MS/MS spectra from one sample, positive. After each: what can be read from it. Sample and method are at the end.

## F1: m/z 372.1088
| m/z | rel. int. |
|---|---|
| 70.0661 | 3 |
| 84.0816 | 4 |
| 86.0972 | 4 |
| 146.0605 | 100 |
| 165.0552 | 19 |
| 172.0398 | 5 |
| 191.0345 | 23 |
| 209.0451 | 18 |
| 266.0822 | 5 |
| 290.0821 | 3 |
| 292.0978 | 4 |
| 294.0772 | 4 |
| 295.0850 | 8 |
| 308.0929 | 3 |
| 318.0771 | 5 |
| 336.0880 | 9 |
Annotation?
Likely formula C19H17NO7 ([M+H]+, ion C19H18NO7+). Confidence 0.80. RT = 10.3 min.
Annotated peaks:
146.0605 = C9H8NO+
165.0552 = C9H9O3+
172.0398 = C10H6NO2+
191.0345 = C10H7O4+
209.0451 = C10H9O5+
266.0822 = C16H12NO3+
292.0978 = C18H14NO3+
294.0772 = C17H12NO4+
318.0771 = C19H12NO4+
336.0880 = C19H14NO5+

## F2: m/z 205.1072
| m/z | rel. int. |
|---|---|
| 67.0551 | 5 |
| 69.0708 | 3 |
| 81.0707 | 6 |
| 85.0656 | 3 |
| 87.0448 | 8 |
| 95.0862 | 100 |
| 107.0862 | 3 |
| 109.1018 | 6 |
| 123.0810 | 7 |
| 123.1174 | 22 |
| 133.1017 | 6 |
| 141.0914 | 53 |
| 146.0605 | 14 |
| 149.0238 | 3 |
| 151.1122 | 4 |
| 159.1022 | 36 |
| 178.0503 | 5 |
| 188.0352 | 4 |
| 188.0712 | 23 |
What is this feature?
Likely formula C9H16O5 ([M+H]+, ion C9H17O5+). Confidence 1.00. RT = 10.4 min.
Annotated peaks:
67.0551 = C5H7+
81.0707 = C6H9+
87.0448 = C4H7O2+
95.0862 = C7H11+
109.1018 = C8H13+
123.0810 = C8H11O+
141.0914 = C8H13O2+
159.1022 = C8H15O3+

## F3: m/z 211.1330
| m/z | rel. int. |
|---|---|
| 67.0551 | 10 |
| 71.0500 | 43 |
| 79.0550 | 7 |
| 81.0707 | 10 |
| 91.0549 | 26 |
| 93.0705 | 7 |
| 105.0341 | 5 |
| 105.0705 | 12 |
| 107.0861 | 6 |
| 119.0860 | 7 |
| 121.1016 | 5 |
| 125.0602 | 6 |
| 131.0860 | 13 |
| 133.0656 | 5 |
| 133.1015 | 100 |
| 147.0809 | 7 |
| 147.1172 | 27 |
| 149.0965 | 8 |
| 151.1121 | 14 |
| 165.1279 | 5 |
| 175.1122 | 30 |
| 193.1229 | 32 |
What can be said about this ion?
Composition C12H19O3+; not identified further. Confidence 1.00. RT = 10.3 min.
Annotated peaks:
67.0551 = C5H7+
71.0500 = C4H7O+
79.0550 = C6H7+
81.0707 = C6H9+
91.0549 = C7H7+
93.0705 = C7H9+
105.0341 = C7H5O+
105.0705 = C8H9+
107.0861 = C8H11+
119.0860 = C9H11+
121.1016 = C9H13+
125.0602 = C7H9O2+
131.0860 = C10H11+
133.0656 = C9H9O+
133.1015 = C10H13+
147.0809 = C10H11O+
147.1172 = C11H15+
149.0965 = C10H13O+
151.1121 = C10H15O+
165.1279 = C11H17O+
175.1122 = C12H15O+
193.1229 = C12H17O2+

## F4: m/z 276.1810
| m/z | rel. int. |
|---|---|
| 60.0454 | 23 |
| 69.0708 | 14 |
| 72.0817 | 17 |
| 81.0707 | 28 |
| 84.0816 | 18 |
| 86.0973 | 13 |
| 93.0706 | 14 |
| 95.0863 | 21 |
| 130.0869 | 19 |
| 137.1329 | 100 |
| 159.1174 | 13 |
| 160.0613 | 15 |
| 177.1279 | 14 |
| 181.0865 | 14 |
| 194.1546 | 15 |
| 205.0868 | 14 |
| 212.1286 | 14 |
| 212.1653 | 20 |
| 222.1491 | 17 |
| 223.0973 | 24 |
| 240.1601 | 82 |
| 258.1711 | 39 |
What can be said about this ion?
Likely formula C13H25NO5 ([M+H]+, ion C13H26NO5+). Confidence 0.81. RT = 10.5 min.
Annotated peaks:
60.0454 = C2H6NO+
69.0708 = C5H9+
72.0817 = C4H10N+
81.0707 = C6H9+
84.0816 = C5H10N+
86.0973 = C5H12N+
93.0706 = C7H9+
95.0863 = C7H11+
130.0869 = C6H12NO2+
137.1329 = C10H17+
159.1174 = C12H15+
160.0613 = C6H10NO4+
177.1279 = C12H17O+
181.0865 = C10H13O3+
194.1546 = C12H20NO+
212.1286 = C11H18NO3+
212.1653 = C12H22NO2+
222.1491 = C13H20NO2+
240.1601 = C13H22NO3+
258.1711 = C13H24NO4+

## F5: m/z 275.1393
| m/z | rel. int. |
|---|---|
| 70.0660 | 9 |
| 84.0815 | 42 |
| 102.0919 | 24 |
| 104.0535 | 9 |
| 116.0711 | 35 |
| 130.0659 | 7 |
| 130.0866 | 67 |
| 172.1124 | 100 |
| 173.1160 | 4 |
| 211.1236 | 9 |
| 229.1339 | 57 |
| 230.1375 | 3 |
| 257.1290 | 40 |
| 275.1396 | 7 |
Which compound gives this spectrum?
Likely formula C15H18N2O3 ([M+H]+, ion C15H19N2O3+). Confidence 0.99. RT = 10.4 min.
Annotated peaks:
70.0660 = C4H8N+
84.0815 = C5H10N+
102.0919 = C5H12NO+
116.0711 = C5H10NO2+
130.0659 = C9H8N+
130.0866 = C6H12NO2+
172.1124 = C12H14N+
211.1236 = C14H15N2+
229.1339 = C14H17N2O+
257.1290 = C15H17N2O2+
275.1396 = C15H19N2O3+ precursor
Ranked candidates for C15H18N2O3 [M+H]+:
CC(C)C(NCC(=O)c1c[nH]c2ccccc12)C(=O)O (in silico): 12%
other: 88%

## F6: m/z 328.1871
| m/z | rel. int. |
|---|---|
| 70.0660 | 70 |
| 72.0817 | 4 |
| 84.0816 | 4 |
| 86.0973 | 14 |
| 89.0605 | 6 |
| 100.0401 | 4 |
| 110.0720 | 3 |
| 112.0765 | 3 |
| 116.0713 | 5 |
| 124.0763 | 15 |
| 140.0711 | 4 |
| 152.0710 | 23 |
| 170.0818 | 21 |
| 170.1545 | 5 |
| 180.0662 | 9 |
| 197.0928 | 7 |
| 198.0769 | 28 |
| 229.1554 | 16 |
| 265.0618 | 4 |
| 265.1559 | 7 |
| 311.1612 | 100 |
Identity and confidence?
Composition C15H26N3O5+; not identified further. Confidence 0.92. RT = 10.3 min.
Annotated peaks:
70.0660 = C4H8N+
84.0816 = C5H10N+
86.0973 = C5H12N+
89.0605 = C4H9O2+
116.0713 = C5H10NO2+
124.0763 = C7H10NO+
140.0711 = C7H10NO2+
152.0710 = C8H10NO2+
170.0818 = C8H12NO3+
170.1545 = C10H20NO+
180.0662 = C9H10NO3+
197.0928 = C9H13N2O3+
198.0769 = C9H12NO4+
229.1554 = C11H21N2O3+
265.1559 = C14H21N2O3+
311.1612 = C15H23N2O5+

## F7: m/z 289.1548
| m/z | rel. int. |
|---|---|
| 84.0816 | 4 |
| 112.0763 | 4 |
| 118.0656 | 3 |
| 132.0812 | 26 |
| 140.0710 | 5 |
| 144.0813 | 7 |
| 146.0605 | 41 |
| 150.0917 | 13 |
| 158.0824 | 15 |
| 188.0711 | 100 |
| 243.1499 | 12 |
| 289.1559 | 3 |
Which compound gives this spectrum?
Likely formula C16H20N2O3 ([M+H]+, ion C16H21N2O3+). Confidence 0.96. RT = 10.4 min.
Annotated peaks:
112.0763 = C6H10NO+
132.0812 = C9H10N+
140.0710 = C7H10NO2+
144.0813 = C10H10N+
146.0605 = C9H8NO+
150.0917 = C9H12NO+
158.0824 = C7H12NO3+
188.0711 = C11H10NO2+
243.1499 = C15H19N2O+
289.1559 = C16H21N2O3+ precursor

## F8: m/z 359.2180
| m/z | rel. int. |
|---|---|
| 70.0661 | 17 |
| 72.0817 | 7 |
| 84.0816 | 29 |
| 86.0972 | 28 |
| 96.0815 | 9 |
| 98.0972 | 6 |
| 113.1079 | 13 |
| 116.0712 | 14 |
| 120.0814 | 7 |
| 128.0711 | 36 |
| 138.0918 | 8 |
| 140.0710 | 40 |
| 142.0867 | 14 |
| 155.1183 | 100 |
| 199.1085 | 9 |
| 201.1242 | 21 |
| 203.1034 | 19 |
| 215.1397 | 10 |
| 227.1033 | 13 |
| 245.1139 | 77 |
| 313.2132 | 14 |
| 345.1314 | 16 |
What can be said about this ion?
Likely formula C17H30N2O6 ([M+H]+, ion C17H31N2O6+). Class: Carboxylic acids and derivatives. Confidence 0.96. RT = 10.4 min.
Annotated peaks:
70.0661 = C4H8N+
72.0817 = C4H10N+
84.0816 = C5H10N+
86.0972 = C5H12N+
96.0815 = C6H10N+
98.0972 = C6H12N+
113.1079 = C6H13N2+
116.0712 = C5H10NO2+
120.0814 = C8H10N+
128.0711 = C6H10NO2+
138.0918 = C8H12NO+
140.0710 = C7H10NO2+
142.0867 = C7H12NO2+
155.1183 = C8H15N2O+
199.1085 = C9H15N2O3+
201.1242 = C9H17N2O3+
203.1034 = C8H15N2O4+
215.1397 = C10H19N2O3+
227.1033 = C10H15N2O4+
245.1139 = C10H17N2O5+
313.2132 = C16H29N2O4+

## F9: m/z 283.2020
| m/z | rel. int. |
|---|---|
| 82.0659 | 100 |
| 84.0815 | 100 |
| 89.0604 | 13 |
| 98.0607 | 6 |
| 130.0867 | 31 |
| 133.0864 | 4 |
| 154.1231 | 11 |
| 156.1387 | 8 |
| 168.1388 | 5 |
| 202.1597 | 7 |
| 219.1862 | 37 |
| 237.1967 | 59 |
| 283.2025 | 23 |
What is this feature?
Composition C15H27N2O3+; not identified further. Confidence 0.96. RT = 10.5 min.
Annotated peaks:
82.0659 = C5H8N+
84.0815 = C5H10N+
98.0607 = C5H8NO+
130.0867 = C6H12NO2+
154.1231 = C9H16NO+
156.1387 = C9H18NO+
168.1388 = C10H18NO+
202.1597 = C14H20N+
219.1862 = C14H23N2+
237.1967 = C14H25N2O+
283.2025 = C15H27N2O3+ precursor

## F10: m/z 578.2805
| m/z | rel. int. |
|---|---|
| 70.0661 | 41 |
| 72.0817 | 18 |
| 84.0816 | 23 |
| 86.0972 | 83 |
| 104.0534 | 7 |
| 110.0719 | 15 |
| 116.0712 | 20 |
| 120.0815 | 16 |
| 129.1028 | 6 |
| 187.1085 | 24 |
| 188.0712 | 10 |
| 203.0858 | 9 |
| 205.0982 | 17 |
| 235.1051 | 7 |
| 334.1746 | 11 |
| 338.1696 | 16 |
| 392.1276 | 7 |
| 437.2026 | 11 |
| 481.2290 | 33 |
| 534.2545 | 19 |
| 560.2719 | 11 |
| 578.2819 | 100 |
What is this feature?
Likely formula C25H41N5O9 ([M+Na]+, ion C25H41N5NaO9+). Confidence 0.91. RT = 10.3 min.
Annotated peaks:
70.0661 = C4H8N+
72.0817 = C4H10N+
84.0816 = C5H10N+
86.0972 = C5H12N+
110.0719 = C5H8N3+
116.0712 = C5H10NO2+
120.0815 = C8H10N+
129.1028 = C6H13N2O+
187.1085 = C8H15N2O3+
188.0712 = C11H10NO2+
203.0858 = C16H11+
205.0982 = C11H13N2O2+
235.1051 = C7H15N4O5+
437.2026 = C18H30N4NaO7+
481.2290 = C20H34N4NaO8+
534.2545 = C23H37N5NaO8+
560.2719 = C25H39N5NaO8+
578.2819 = C25H41N5NaO9+ precursor

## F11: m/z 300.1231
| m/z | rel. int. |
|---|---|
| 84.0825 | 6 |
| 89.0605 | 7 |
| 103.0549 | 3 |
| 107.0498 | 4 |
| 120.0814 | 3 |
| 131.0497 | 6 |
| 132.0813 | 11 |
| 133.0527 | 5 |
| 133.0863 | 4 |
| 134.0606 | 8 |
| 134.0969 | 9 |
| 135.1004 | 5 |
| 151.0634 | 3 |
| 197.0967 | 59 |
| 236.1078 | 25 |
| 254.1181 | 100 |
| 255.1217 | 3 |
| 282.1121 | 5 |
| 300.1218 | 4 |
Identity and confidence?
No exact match. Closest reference: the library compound, O=C(O)C(Cc1ccc(O)cc1)NC(C(=O)O)c1ccccc1 ([M+H]+ 316.1179), shifted by -15.9949 (-O). So [M+H]+ of C17H17NO4. Probably one oxygen fewer (a deoxy form); the site is not known. The formula is firmer than the structure. RT = 10.4 min.
Annotated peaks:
103.0549 = C8H7+
107.0498 = C7H7O+
120.0814 = C8H10N+
131.0497 = C9H7O+
132.0813 = C9H10N+
134.0606 = C8H8NO+
197.0967 = C14H13O+
236.1078 = C16H14NO+
254.1181 = C16H16NO2+
300.1218 = C17H18NO4+ precursor

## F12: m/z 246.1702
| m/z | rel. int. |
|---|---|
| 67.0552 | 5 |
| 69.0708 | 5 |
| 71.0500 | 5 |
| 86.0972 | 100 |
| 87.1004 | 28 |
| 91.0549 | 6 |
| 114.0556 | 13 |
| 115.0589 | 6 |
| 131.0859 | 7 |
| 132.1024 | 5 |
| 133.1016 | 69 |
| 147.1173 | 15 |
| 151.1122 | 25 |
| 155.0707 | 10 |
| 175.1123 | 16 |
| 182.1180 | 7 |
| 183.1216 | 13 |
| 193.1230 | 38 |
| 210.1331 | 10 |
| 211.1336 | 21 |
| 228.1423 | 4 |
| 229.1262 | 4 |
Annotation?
Composition C12H24NO4+; not identified further. Confidence 0.99. RT = 10.4 min.
Annotated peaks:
67.0552 = C5H7+
69.0708 = C5H9+
71.0500 = C4H7O+
86.0972 = C5H12N+
91.0549 = C7H7+
114.0556 = C5H8NO2+
131.0859 = C10H11+
132.1024 = C6H14NO2+
133.1016 = C10H13+
147.1173 = C11H15+
151.1122 = C10H15O+
175.1123 = C12H15O+
182.1180 = C10H16NO2+
193.1230 = C12H17O2+
211.1336 = C12H19O3+

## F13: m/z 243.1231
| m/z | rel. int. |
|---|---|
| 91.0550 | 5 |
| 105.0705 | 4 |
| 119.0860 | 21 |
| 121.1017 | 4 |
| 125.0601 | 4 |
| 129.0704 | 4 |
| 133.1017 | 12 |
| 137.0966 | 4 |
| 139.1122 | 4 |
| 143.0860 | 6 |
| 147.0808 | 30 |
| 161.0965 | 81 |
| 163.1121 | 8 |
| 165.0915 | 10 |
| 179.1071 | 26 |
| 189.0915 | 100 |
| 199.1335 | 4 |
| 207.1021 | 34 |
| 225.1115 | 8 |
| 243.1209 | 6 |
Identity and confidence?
Composition C12H19O5+; not identified further. Confidence 1.00. RT = 10.3 min.
Annotated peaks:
91.0550 = C7H7+
105.0705 = C8H9+
119.0860 = C9H11+
129.0704 = C10H9+
133.1017 = C10H13+
143.0860 = C11H11+
147.0808 = C10H11O+
161.0965 = C11H13O+
163.1121 = C11H15O+
165.0915 = C10H13O2+
179.1071 = C11H15O2+
189.0915 = C12H13O2+
207.1021 = C12H15O3+

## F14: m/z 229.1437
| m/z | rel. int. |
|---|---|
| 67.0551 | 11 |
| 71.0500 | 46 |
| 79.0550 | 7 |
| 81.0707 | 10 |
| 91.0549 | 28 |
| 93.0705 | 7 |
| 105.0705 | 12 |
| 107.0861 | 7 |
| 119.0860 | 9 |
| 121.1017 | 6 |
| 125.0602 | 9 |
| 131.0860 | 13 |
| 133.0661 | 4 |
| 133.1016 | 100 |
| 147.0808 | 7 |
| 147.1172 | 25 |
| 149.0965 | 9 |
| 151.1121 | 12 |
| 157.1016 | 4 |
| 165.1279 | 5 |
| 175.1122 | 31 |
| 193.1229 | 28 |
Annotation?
Likely formula C12H20O4 ([M+H]+, ion C12H21O4+). Confidence 0.98. RT = 10.3 min.
Annotated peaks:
67.0551 = C5H7+
71.0500 = C4H7O+
79.0550 = C6H7+
81.0707 = C6H9+
91.0549 = C7H7+
93.0705 = C7H9+
105.0705 = C8H9+
107.0861 = C8H11+
119.0860 = C9H11+
121.1017 = C9H13+
125.0602 = C7H9O2+
131.0860 = C10H11+
133.1016 = C10H13+
147.0808 = C10H11O+
147.1172 = C11H15+
149.0965 = C10H13O+
151.1121 = C10H15O+
165.1279 = C11H17O+
175.1122 = C12H15O+
193.1229 = C12H17O2+

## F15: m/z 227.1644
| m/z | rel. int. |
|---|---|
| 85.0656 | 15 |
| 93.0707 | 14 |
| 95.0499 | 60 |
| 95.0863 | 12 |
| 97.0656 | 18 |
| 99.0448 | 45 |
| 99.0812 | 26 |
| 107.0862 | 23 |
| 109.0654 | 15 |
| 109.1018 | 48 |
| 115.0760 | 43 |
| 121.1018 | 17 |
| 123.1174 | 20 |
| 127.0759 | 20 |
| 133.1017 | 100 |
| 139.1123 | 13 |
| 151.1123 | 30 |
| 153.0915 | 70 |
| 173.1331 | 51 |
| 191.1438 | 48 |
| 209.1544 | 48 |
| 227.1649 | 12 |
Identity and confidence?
Likely formula C13H22O3 ([M+H]+, ion C13H23O3+). Confidence 0.95. RT = 10.3 min.
Annotated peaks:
85.0656 = C5H9O+
93.0707 = C7H9+
95.0499 = C6H7O+
95.0863 = C7H11+
97.0656 = C6H9O+
99.0448 = C5H7O2+
99.0812 = C6H11O+
107.0862 = C8H11+
109.0654 = C7H9O+
109.1018 = C8H13+
115.0760 = C6H11O2+
121.1018 = C9H13+
123.1174 = C9H15+
127.0759 = C7H11O2+
133.1017 = C10H13+
139.1123 = C9H15O+
151.1123 = C10H15O+
153.0915 = C9H13O2+
173.1331 = C13H17+
191.1438 = C13H19O+
209.1544 = C13H21O2+
227.1649 = C13H23O3+ precursor

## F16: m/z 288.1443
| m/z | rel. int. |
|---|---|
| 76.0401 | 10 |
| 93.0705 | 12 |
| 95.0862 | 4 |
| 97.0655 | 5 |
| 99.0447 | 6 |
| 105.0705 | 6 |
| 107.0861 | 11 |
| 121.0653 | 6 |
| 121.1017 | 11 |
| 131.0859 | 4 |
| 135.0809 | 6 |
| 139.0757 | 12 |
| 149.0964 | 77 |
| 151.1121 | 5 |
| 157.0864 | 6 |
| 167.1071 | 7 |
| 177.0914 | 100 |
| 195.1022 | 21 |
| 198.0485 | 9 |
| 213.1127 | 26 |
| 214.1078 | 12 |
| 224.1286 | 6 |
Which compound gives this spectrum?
Likely formula C13H21NO6 ([M+H]+, ion C13H22NO6+). Class: Carboxylic acids and derivatives. Confidence 0.94. RT = 10.3 min.
Annotated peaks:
76.0401 = C2H6NO2+
93.0705 = C7H9+
95.0862 = C7H11+
97.0655 = C6H9O+
99.0447 = C5H7O2+
105.0705 = C8H9+
107.0861 = C8H11+
121.0653 = C8H9O+
121.1017 = C9H13+
131.0859 = C10H11+
135.0809 = C9H11O+
139.0757 = C8H11O2+
149.0964 = C10H13O+
151.1121 = C10H15O+
157.0864 = C8H13O3+
167.1071 = C10H15O2+
177.0914 = C11H13O2+
195.1022 = C11H15O3+
213.1127 = C11H17O4+
214.1078 = C10H16NO4+
224.1286 = C12H18NO3+

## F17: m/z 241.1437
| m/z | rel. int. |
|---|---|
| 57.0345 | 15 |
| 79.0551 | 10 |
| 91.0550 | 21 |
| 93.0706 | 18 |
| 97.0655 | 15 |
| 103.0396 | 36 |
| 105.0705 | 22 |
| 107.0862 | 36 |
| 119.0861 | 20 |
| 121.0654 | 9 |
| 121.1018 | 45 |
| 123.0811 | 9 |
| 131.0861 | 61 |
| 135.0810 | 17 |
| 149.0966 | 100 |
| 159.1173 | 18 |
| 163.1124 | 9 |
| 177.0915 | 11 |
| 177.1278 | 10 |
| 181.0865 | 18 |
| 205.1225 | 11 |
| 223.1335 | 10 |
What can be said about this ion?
Likely formula C13H20O4 ([M+H]+, ion C13H21O4+). Confidence 0.94. RT = 10.5 min.
Annotated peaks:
57.0345 = C3H5O+
79.0551 = C6H7+
91.0550 = C7H7+
93.0706 = C7H9+
97.0655 = C6H9O+
103.0396 = C4H7O3+
105.0705 = C8H9+
107.0862 = C8H11+
119.0861 = C9H11+
121.0654 = C8H9O+
121.1018 = C9H13+
123.0811 = C8H11O+
131.0861 = C10H11+
135.0810 = C9H11O+
149.0966 = C10H13O+
159.1173 = C12H15+
163.1124 = C11H15O+
177.0915 = C11H13O2+
177.1278 = C12H17O+
181.0865 = C10H13O3+
205.1225 = C13H17O2+
223.1335 = C13H19O3+

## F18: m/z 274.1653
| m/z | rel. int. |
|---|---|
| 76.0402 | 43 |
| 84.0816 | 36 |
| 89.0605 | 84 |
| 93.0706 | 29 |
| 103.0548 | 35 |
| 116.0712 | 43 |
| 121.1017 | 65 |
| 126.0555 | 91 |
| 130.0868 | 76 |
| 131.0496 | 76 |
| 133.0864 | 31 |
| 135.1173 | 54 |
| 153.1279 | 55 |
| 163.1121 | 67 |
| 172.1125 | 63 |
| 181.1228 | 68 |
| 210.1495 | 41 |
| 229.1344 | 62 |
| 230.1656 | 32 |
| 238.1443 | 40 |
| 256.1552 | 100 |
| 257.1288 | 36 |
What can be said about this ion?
Tentative composition C13H24NO5+. Confidence 0.83. RT = 10.5 min.
Annotated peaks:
76.0402 = C2H6NO2+
84.0816 = C5H10N+
89.0605 = C4H9O2+
93.0706 = C7H9+
103.0548 = C8H7+
116.0712 = C5H10NO2+
121.1017 = C9H13+
126.0555 = C6H8NO2+
130.0868 = C6H12NO2+
131.0496 = C9H7O+
133.0864 = C6H13O3+
135.1173 = C10H15+
153.1279 = C10H17O+
163.1121 = C11H15O+
172.1125 = C12H14N+
181.1228 = C11H17O2+
210.1495 = C12H20NO2+
238.1443 = C13H20NO3+
256.1552 = C13H22NO4+

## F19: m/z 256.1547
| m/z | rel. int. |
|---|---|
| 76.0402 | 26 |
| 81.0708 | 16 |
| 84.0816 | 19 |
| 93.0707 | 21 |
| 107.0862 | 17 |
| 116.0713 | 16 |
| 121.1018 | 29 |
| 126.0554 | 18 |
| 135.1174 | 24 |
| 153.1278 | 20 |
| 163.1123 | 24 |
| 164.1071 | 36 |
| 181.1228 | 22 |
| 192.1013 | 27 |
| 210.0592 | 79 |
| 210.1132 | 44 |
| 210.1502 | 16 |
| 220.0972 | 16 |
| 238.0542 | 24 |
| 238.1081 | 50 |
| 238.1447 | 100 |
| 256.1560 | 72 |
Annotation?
Composition C13H22NO4+; not identified further. Class: Carboxylic acids and derivatives. Confidence 0.94. RT = 10.5 min.
Annotated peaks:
76.0402 = C2H6NO2+
81.0708 = C6H9+
84.0816 = C5H10N+
93.0707 = C7H9+
107.0862 = C8H11+
116.0713 = C5H10NO2+
121.1018 = C9H13+
126.0554 = C6H8NO2+
135.1174 = C10H15+
153.1278 = C10H17O+
163.1123 = C11H15O+
164.1071 = C10H14NO+
181.1228 = C11H17O2+
210.1132 = C11H16NO3+
210.1502 = C12H20NO2+
238.1447 = C13H20NO3+
256.1560 = C13H22NO4+ precursor

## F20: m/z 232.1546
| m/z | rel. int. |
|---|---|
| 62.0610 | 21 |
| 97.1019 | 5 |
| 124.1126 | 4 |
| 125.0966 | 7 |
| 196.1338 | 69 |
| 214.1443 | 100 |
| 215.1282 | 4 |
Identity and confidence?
Composition C11H22NO4+; not identified further. Class: Hydroxy acids and derivatives. Confidence 1.00. RT = 10.5 min.
Annotated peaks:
62.0610 = C2H8NO+
97.1019 = C7H13+
125.0966 = C8H13O+
196.1338 = C11H18NO2+
214.1443 = C11H20NO3+

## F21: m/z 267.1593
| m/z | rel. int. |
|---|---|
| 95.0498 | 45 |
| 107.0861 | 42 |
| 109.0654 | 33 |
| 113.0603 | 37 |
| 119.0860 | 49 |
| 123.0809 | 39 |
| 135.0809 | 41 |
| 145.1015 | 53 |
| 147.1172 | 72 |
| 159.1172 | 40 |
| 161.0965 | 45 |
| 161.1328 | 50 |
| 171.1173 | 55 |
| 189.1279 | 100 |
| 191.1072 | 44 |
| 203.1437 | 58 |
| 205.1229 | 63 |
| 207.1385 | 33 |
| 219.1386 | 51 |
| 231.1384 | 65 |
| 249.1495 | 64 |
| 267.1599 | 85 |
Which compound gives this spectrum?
Composition C15H23O4+; not identified further. Confidence 1.00. RT = 10.4 min.
Annotated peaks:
95.0498 = C6H7O+
107.0861 = C8H11+
109.0654 = C7H9O+
113.0603 = C6H9O2+
119.0860 = C9H11+
123.0809 = C8H11O+
135.0809 = C9H11O+
145.1015 = C11H13+
147.1172 = C11H15+
159.1172 = C12H15+
161.0965 = C11H13O+
161.1328 = C12H17+
171.1173 = C13H15+
189.1279 = C13H17O+
191.1072 = C12H15O2+
203.1437 = C14H19O+
205.1229 = C13H17O2+
207.1385 = C13H19O2+
219.1386 = C14H19O2+
231.1384 = C15H19O2+
249.1495 = C15H21O3+
267.1599 = C15H23O4+ precursor

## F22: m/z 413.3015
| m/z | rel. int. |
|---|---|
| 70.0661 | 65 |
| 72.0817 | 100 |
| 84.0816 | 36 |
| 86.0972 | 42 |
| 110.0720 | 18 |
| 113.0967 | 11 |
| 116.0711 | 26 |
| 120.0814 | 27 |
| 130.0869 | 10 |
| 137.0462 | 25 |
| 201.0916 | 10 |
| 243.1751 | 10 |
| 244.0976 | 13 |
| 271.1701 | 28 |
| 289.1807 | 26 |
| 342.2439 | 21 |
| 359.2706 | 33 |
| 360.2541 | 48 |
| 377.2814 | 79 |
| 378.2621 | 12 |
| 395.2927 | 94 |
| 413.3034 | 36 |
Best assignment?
Likely formula C22H40N2O5 ([M+H]+, ion C22H41N2O5+). Confidence 0.91. RT = 10.3 min.
Annotated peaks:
70.0661 = C4H8N+
72.0817 = C4H10N+
84.0816 = C5H10N+
86.0972 = C5H12N+
113.0967 = C7H13O+
116.0711 = C5H10NO2+
120.0814 = C8H10N+
130.0869 = C6H12NO2+
137.0462 = C4H9O5+
201.0916 = C13H13O2+
342.2439 = C22H32NO2+
359.2706 = C22H35N2O2+
360.2541 = C22H34NO3+
377.2814 = C22H37N2O3+
395.2927 = C22H39N2O4+
413.3034 = C22H41N2O5+ precursor

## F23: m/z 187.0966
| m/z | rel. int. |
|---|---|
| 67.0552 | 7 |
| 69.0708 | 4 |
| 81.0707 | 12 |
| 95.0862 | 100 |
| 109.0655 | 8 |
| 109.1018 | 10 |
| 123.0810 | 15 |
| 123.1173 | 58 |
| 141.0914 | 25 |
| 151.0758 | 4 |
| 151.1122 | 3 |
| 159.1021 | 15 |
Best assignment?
Likely formula C9H14O4 ([M+H]+, ion C9H15O4+). Confidence 0.79. RT = 10.4 min.
Annotated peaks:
67.0552 = C5H7+
81.0707 = C6H9+
95.0862 = C7H11+
109.0655 = C7H9O+
109.1018 = C8H13+
123.0810 = C8H11O+
141.0914 = C8H13O2+
159.1021 = C8H15O3+

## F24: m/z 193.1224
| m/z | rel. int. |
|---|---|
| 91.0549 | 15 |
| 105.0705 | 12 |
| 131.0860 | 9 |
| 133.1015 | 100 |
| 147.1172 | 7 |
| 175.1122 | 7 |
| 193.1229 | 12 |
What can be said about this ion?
Composition C12H17O2+; not identified further. Confidence 1.00. RT = 10.4 min.
Annotated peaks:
91.0549 = C7H7+
105.0705 = C8H9+
131.0860 = C10H11+
133.1015 = C10H13+
147.1172 = C11H15+
175.1122 = C12H15O+
193.1229 = C12H17O2+ precursor

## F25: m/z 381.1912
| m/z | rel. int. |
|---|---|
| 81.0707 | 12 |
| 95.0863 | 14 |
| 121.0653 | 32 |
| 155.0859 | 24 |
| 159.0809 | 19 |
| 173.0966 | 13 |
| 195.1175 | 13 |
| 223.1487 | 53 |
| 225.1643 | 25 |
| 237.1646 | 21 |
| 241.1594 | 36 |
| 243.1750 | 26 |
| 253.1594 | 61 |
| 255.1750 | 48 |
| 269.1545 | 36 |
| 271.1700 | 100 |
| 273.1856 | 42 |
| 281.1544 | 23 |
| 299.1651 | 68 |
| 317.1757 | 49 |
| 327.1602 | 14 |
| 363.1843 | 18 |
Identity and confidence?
Likely formula C20H28O7 ([M+H]+, ion C20H29O7+). Confidence 0.97. RT = 10.4 min.
Annotated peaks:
81.0707 = C6H9+
95.0863 = C7H11+
121.0653 = C8H9O+
155.0859 = C12H11+
159.0809 = C11H11O+
173.0966 = C12H13O+
195.1175 = C15H15+
223.1487 = C17H19+
225.1643 = C17H21+
237.1646 = C18H21+
241.1594 = C17H21O+
243.1750 = C17H23O+
253.1594 = C18H21O+
255.1750 = C18H23O+
269.1545 = C18H21O2+
271.1700 = C18H23O2+
273.1856 = C18H25O2+
281.1544 = C19H21O2+
299.1651 = C19H23O3+
317.1757 = C19H25O4+
327.1602 = C20H23O4+

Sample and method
Source: Mus musculus
MS platform: Q-Exactive
Study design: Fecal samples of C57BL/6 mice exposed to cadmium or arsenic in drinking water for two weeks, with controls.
Method: nanoLC Q-Exactive positive DDA
Medium: drinking water
Time: 2 weeks exposure
Strain: C57BL/6
Material: feces
Data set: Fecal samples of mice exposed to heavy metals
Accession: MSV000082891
